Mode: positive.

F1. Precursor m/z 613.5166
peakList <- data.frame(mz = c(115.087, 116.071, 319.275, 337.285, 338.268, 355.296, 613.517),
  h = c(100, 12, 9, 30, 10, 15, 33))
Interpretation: C35H69N2O6+; most likely C35H68N2O6 as [M+H]+. No structure assigned. Class: Carboxylic acids and derivatives. Confidence 0.98. It comes off at 5.6 min.
Ranked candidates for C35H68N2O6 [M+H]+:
- 0.13 CC(C)CCCCCCCCCC(O)CC(=O)OC(CCCCCCCCCC(C)C)CC(=O)NC(CCCN)C(=O)O (in silico)
- 0.87 something else
Peak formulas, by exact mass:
- 613.517 = C35H69N2O6+ precursor
- 355.296 = C20H39N2O3+
- 338.268 = C20H36NO3+
- 337.285 = C20H37N2O2+
- 319.275 = C20H35N2O+
- 116.071 = C5H10NO2+
- 115.087 = C5H11N2O+

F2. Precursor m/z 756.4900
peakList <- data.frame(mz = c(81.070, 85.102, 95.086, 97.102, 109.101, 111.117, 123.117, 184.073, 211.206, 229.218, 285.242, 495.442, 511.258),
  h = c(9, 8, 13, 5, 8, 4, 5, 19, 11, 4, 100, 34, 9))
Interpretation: Fragments are those of a sulfoquinovosyldiacylglycerol. Mass fits SQDG 14:0_14:0, C37H70O12S, as [M+NH4]+. It comes off at 5.7 min.
Peak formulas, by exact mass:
- 511.258 = C23H43O10S+
- 495.442 = C31H59O4+
- 285.242 = C17H33O3+
- 211.206 = C14H27O+
- 123.117 = C9H15+
- 111.117 = C8H15+
- 109.101 = C8H13+
- 97.102 = C7H13+
- 95.086 = C7H11+
- 85.102 = C6H13+
- 81.070 = C6H9+

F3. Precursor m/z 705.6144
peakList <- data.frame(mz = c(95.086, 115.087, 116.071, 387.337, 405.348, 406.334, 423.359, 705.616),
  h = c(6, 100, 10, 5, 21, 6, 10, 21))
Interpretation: C43H81N2O5+; most likely C43H80N2O5 as [M+H]+. No structure assigned. Class: Carboxylic acids and derivatives. Confidence 0.97. It comes off at 5.7 min.
Ranked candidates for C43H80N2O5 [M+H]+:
- 0.19 CCCCCCCCC=CCCCCCCCC(=O)OC(CCCCCCCC=CCCCCCCCC)CC(=O)NC(CCCN)C(=O)O (in silico)
- 0.06 CCCCCCCCC=CCCCCCCCC(=O)OC(C=CCCCCCCCC)CCCCCCCCC(=O)NC(CCCN)C(=O)O
- 0.75 something else
Peak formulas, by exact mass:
- 705.616 = C43H81N2O5+ precursor
- 423.359 = C25H47N2O3+
- 405.348 = C25H45N2O2+
- 387.337 = C25H43N2O+
- 116.071 = C5H10NO2+
- 115.087 = C5H11N2O+
- 95.086 = C7H11+

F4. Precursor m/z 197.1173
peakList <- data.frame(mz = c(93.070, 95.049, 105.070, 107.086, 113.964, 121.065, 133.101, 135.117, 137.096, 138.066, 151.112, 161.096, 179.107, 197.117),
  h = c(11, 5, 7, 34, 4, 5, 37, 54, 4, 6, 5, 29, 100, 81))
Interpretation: Putatively Loliolide (C11H16O3, [M+H]+): CC1(C)CC(O)CC2(C)OC(=O)C=C12. Belongs to Organoheterocyclic compounds / Benzofurans. It comes off at 5.7 min.
Peak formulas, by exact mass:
- 197.117 = C11H17O3+ precursor
- 179.107 = C11H15O2+ loss of H2O
- 161.096 = C11H13O+ loss of 2 H2O
- 151.112 = C10H15O+ loss of CH2O2
- 137.096 = C9H13O+ loss of C2H4O2
- 135.117 = C10H15+ loss of CH2O3
- 133.101 = C10H13+ loss of CH2O2 + H2O
- 121.065 = C8H9O+ loss of C3H8O2
- 107.086 = C8H11+ loss of C3H6O3
- 105.070 = C8H9+ loss of C3H8O3
- 95.049 = C6H7O+
- 93.070 = C7H9+

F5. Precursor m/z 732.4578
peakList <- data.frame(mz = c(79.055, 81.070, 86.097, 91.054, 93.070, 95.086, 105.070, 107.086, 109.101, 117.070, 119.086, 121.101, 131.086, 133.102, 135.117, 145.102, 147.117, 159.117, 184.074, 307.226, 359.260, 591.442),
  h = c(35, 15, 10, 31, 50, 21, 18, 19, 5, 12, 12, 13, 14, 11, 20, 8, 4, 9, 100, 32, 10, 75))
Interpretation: Composition C41H67NO8P+; not identified further. Class: Glycerophospholipids. Confidence 0.98. It comes off at 5.7 min.
Peak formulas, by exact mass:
- 591.442 = C39H59O4+
- 307.226 = C19H31O3+
- 184.074 = C5H15NO4P+
- 159.117 = C12H15+
- 147.117 = C11H15+
- 145.102 = C11H13+
- 135.117 = C10H15+
- 133.102 = C10H13+
- 131.086 = C10H11+
- 121.101 = C9H13+
- 119.086 = C9H11+
- 117.070 = C9H9+
- 109.101 = C8H13+
- 107.086 = C8H11+
- 105.070 = C8H9+
- 95.086 = C7H11+
- 93.070 = C7H9+
- 91.054 = C7H7+
- 86.097 = C5H12N+
- 81.070 = C6H9+
- 79.055 = C6H7+

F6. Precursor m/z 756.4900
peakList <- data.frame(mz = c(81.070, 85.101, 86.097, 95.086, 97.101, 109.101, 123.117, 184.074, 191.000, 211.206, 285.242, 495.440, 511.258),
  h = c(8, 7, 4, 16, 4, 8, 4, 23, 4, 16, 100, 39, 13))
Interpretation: [M+NH4]+ of SQDG 14:0_14:0, C37H70O12S (rule-based lipid annotation). It comes off at 5.7 min.
Peak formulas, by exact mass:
- 511.258 = C23H43O10S+
- 495.440 = C31H59O4+
- 285.242 = C17H33O3+
- 211.206 = C14H27O+
- 191.000 = C6H7O5S+
- 123.117 = C9H15+
- 109.101 = C8H13+
- 97.101 = C7H13+
- 95.086 = C7H11+
- 85.101 = C6H13+
- 81.070 = C6H9+

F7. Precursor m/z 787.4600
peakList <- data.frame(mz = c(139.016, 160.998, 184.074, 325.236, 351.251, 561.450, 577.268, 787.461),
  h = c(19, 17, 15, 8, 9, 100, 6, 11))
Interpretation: Unknown. It comes off at 5.7 min.

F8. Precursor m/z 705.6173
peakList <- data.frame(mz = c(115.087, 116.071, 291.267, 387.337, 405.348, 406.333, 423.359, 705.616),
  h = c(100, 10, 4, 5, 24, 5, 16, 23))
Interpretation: C43H81N2O5+; most likely C43H80N2O5 as [M+H]+. No structure assigned. Class: Carboxylic acids and derivatives. Confidence 0.97. It comes off at 5.8 min.
Ranked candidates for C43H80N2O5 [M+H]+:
- 0.19 CCCCCCCCC=CCCCCCCCC(=O)OC(CCCCCCCC=CCCCCCCCC)CC(=O)NC(CCCN)C(=O)O (in silico)
- 0.06 CCCCCCCCC=CCCCCCCCC(=O)OC(C=CCCCCCCCC)CCCCCCCCC(=O)NC(CCCN)C(=O)O
- 0.75 something else
Peak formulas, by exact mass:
- 705.616 = C43H81N2O5+ precursor
- 423.359 = C25H47N2O3+
- 406.333 = C25H44NO3+
- 405.348 = C25H45N2O2+
- 387.337 = C25H43N2O+
- 116.071 = C5H10NO2+
- 115.087 = C5H11N2O+

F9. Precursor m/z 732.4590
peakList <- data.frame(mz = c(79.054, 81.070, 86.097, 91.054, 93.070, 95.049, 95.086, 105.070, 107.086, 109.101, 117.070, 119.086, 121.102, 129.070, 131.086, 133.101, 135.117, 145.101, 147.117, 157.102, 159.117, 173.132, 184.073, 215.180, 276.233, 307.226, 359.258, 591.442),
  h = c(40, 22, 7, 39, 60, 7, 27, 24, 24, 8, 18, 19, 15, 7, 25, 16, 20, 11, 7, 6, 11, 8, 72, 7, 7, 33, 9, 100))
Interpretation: Composition C41H67NO8P+; not identified further. Class: Glycerophospholipids. Confidence 0.98. It comes off at 5.8 min.
Peak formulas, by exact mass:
- 591.442 = C39H59O4+
- 359.258 = C23H35O3+
- 307.226 = C19H31O3+
- 276.233 = C18H30NO+
- 215.180 = C16H23+
- 184.073 = C5H15NO4P+
- 173.132 = C13H17+
- 159.117 = C12H15+
- 157.102 = C12H13+
- 147.117 = C11H15+
- 145.101 = C11H13+
- 135.117 = C10H15+
- 133.101 = C10H13+
- 131.086 = C10H11+
- 129.070 = C10H9+
- 121.102 = C9H13+
- 119.086 = C9H11+
- 117.070 = C9H9+
- 109.101 = C8H13+
- 107.086 = C8H11+
- 105.070 = C8H9+
- 95.086 = C7H11+
- 95.049 = C6H7O+
- 93.070 = C7H9+
- 91.054 = C7H7+
- 86.097 = C5H12N+
- 81.070 = C6H9+
- 79.054 = C6H7+

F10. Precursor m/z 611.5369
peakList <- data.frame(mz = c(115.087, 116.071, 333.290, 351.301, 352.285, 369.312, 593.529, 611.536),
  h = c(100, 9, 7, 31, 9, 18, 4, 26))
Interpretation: C36H71N2O5+; most likely C36H70N2O5 as [M+H]+. No structure assigned. Class: Carboxylic acids and derivatives. Confidence 0.98. It comes off at 5.8 min.
Ranked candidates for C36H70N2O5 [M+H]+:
- 0.08 CCCCCCCCCCCCCC(CC(=O)NC(CCCN)C(=O)O)OC(=O)CCCCCCCCCCCC(C)C (in silico)
- 0.03 CCCCCCCCCCCCCCC(=O)OC(CCCCCCCCCCCCC)CC(=O)NC(CCCN)C(=O)O (in silico)
- 0.03 CC(C)CCCCCCCCCCCC(=O)OC(CCCCCCCCCCC(C)C)CC(=O)NC(CCCN)C(=O)O (in silico)
- 0.86 something else
Peak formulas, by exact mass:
- 611.536 = C36H71N2O5+ precursor
- 369.312 = C21H41N2O3+
- 352.285 = C21H38NO3+
- 351.301 = C21H39N2O2+
- 333.290 = C21H37N2O+
- 116.071 = C5H10NO2+
- 115.087 = C5H11N2O+

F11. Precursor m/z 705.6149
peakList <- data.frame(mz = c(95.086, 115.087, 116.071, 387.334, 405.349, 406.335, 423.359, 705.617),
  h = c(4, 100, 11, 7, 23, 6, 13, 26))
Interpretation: C43H81N2O5+; most likely C43H80N2O5 as [M+H]+. No structure assigned. Class: Carboxylic acids and derivatives. Confidence 0.98. It comes off at 5.8 min.
Ranked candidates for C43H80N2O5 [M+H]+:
- 0.19 CCCCCCCCC=CCCCCCCCC(=O)OC(CCCCCCCC=CCCCCCCCC)CC(=O)NC(CCCN)C(=O)O (in silico)
- 0.06 CCCCCCCCC=CCCCCCCCC(=O)OC(C=CCCCCCCCC)CCCCCCCCC(=O)NC(CCCN)C(=O)O
- 0.75 something else
Peak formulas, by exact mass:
- 705.617 = C43H81N2O5+ precursor
- 423.359 = C25H47N2O3+
- 405.349 = C25H45N2O2+
- 116.071 = C5H10NO2+
- 115.087 = C5H11N2O+
- 95.086 = C7H11+

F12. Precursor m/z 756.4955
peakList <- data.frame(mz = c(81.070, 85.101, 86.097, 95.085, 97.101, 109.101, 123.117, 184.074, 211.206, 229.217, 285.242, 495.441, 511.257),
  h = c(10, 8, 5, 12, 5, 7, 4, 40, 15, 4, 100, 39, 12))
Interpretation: sulfoquinovosyldiacylglycerol; SQDG 14:0_14:0; C37H70O12S; [M+NH4]+. It comes off at 5.8 min.
Peak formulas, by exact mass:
- 511.257 = C23H43O10S+
- 495.441 = C31H59O4+
- 285.242 = C17H33O3+
- 229.217 = C14H29O2+
- 211.206 = C14H27O+
- 123.117 = C9H15+
- 109.101 = C8H13+
- 97.101 = C7H13+
- 95.085 = C7H11+
- 85.101 = C6H13+
- 81.070 = C6H9+

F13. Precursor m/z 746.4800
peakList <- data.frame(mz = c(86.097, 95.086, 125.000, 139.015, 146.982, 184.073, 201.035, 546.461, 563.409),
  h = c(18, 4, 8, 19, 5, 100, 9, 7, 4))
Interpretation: Unassigned. It comes off at 5.9 min.

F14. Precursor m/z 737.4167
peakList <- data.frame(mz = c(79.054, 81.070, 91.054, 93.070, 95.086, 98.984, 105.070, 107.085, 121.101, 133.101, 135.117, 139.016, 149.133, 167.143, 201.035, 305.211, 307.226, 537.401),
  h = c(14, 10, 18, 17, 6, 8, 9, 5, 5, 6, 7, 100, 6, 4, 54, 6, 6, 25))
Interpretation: Composition C41H63NaO8P+; not identified further. This ion alone may not settle the call. Confidence 0.92. It comes off at 5.9 min.
Peak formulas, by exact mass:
- 305.211 = C19H29O3+
- 167.143 = C11H19O+
- 149.133 = C11H17+
- 135.117 = C10H15+
- 133.101 = C10H13+
- 121.101 = C9H13+
- 107.085 = C8H11+
- 105.070 = C8H9+
- 95.086 = C7H11+
- 93.070 = C7H9+
- 91.054 = C7H7+
- 81.070 = C6H9+
- 79.054 = C6H7+

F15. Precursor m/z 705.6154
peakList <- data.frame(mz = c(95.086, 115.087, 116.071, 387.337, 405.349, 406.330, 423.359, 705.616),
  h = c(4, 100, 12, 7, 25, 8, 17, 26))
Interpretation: C43H81N2O5+; most likely C43H80N2O5 as [M+H]+. No structure assigned. Class: Carboxylic acids and derivatives. Confidence 0.98. It comes off at 5.9 min.
Ranked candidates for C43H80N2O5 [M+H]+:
- 0.19 CCCCCCCCC=CCCCCCCCC(=O)OC(CCCCCCCC=CCCCCCCCC)CC(=O)NC(CCCN)C(=O)O (in silico)
- 0.06 CCCCCCCCC=CCCCCCCCC(=O)OC(C=CCCCCCCCC)CCCCCCCCC(=O)NC(CCCN)C(=O)O
- 0.75 something else
Peak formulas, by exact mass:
- 705.616 = C43H81N2O5+ precursor
- 423.359 = C25H47N2O3+
- 405.349 = C25H45N2O2+
- 387.337 = C25H43N2O+
- 116.071 = C5H10NO2+
- 115.087 = C5H11N2O+
- 95.086 = C7H11+

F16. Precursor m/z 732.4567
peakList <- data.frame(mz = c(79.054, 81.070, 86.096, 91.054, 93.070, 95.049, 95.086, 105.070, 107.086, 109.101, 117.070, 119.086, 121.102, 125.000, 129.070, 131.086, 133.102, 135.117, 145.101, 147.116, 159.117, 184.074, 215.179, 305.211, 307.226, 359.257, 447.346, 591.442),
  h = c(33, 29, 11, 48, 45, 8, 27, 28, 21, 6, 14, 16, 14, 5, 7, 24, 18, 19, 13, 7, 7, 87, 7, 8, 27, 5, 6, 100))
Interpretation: Composition C41H67NO8P+; not identified further. Class: Glycerophospholipids. Confidence 0.98. It comes off at 5.9 min.
Peak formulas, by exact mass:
- 591.442 = C39H59O4+
- 447.346 = C28H47O4+
- 307.226 = C19H31O3+
- 305.211 = C19H29O3+
- 215.179 = C16H23+
- 184.074 = C5H15NO4P+
- 159.117 = C12H15+
- 147.116 = C11H15+
- 145.101 = C11H13+
- 135.117 = C10H15+
- 133.102 = C10H13+
- 131.086 = C10H11+
- 129.070 = C10H9+
- 125.000 = C2H6O4P+
- 121.102 = C9H13+
- 119.086 = C9H11+
- 117.070 = C9H9+
- 109.101 = C8H13+
- 107.086 = C8H11+
- 105.070 = C8H9+
- 95.086 = C7H11+
- 95.049 = C6H7O+
- 93.070 = C7H9+
- 91.054 = C7H7+
- 86.096 = C5H12N+
- 81.070 = C6H9+
- 79.054 = C6H7+

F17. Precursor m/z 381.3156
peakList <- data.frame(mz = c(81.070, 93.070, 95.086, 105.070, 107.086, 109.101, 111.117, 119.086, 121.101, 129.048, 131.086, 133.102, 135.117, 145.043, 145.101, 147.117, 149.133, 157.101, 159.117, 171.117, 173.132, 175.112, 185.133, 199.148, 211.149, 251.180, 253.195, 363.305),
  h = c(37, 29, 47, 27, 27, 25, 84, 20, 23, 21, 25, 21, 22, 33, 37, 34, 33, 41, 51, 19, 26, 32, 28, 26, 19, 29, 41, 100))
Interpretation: No annotation. It comes off at 5.9 min.

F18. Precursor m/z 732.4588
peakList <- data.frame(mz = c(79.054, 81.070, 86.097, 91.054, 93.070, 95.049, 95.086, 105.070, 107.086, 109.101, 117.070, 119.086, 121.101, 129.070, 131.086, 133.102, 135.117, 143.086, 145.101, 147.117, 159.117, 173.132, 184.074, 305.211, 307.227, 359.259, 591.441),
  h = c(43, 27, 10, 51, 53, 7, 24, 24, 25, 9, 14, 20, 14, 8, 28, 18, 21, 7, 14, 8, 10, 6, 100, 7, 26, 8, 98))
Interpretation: Composition C41H67NO8P+; not identified further. Class: Glycerophospholipids. Confidence 0.98. It comes off at 5.9 min.
Peak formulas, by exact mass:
- 591.441 = C39H59O4+
- 359.259 = C23H35O3+
- 307.227 = C19H31O3+
- 305.211 = C19H29O3+
- 184.074 = C5H15NO4P+
- 173.132 = C13H17+
- 159.117 = C12H15+
- 147.117 = C11H15+
- 145.101 = C11H13+
- 143.086 = C11H11+
- 135.117 = C10H15+
- 133.102 = C10H13+
- 131.086 = C10H11+
- 129.070 = C10H9+
- 121.101 = C9H13+
- 119.086 = C9H11+
- 117.070 = C9H9+
- 109.101 = C8H13+
- 107.086 = C8H11+
- 105.070 = C8H9+
- 95.086 = C7H11+
- 95.049 = C6H7O+
- 93.070 = C7H9+
- 91.054 = C7H7+
- 86.097 = C5H12N+
- 81.070 = C6H9+
- 79.054 = C6H7+

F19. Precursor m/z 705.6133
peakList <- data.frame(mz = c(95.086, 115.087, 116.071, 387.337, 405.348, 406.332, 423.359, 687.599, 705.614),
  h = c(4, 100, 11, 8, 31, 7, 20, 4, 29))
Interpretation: C43H81N2O5+; most likely C43H80N2O5 as [M+H]+. No structure assigned. Class: Carboxylic acids and derivatives. Confidence 0.98. It comes off at 5.9 min.
Ranked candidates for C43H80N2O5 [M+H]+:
- 0.19 CCCCCCCCC=CCCCCCCCC(=O)OC(CCCCCCCC=CCCCCCCCC)CC(=O)NC(CCCN)C(=O)O (in silico)
- 0.06 CCCCCCCCC=CCCCCCCCC(=O)OC(C=CCCCCCCCC)CCCCCCCCC(=O)NC(CCCN)C(=O)O
- 0.75 something else
Peak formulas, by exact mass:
- 705.614 = C43H81N2O5+ precursor
- 423.359 = C25H47N2O3+
- 406.332 = C25H44NO3+
- 405.348 = C25H45N2O2+
- 387.337 = C25H43N2O+
- 116.071 = C5H10NO2+
- 115.087 = C5H11N2O+
- 95.086 = C7H11+

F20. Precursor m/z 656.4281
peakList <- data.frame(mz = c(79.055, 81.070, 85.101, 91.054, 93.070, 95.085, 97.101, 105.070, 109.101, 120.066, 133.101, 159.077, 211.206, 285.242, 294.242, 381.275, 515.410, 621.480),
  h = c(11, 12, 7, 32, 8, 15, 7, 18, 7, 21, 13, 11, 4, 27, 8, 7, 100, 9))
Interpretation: Lipid: PE 30:4 (C35H62NO8P, [M+H]+). It comes off at 6.0 min.
Peak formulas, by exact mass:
- 515.410 = C33H55O4+
- 285.242 = C17H33O3+
- 211.206 = C14H27O+
- 133.101 = C10H13+
- 120.066 = C4H10NO3+
- 109.101 = C8H13+
- 105.070 = C8H9+
- 97.101 = C7H13+
- 95.085 = C7H11+
- 93.070 = C7H9+
- 91.054 = C7H7+
- 85.101 = C6H13+
- 81.070 = C6H9+
- 79.055 = C6H7+

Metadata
Mass spectrometer: Q-Exactive
Study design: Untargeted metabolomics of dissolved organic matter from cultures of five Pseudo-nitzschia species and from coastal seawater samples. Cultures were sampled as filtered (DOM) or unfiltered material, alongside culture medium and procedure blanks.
Sample metadata: run type: blank
Dataset: Pseudonitzschia Metabolomes
Tags: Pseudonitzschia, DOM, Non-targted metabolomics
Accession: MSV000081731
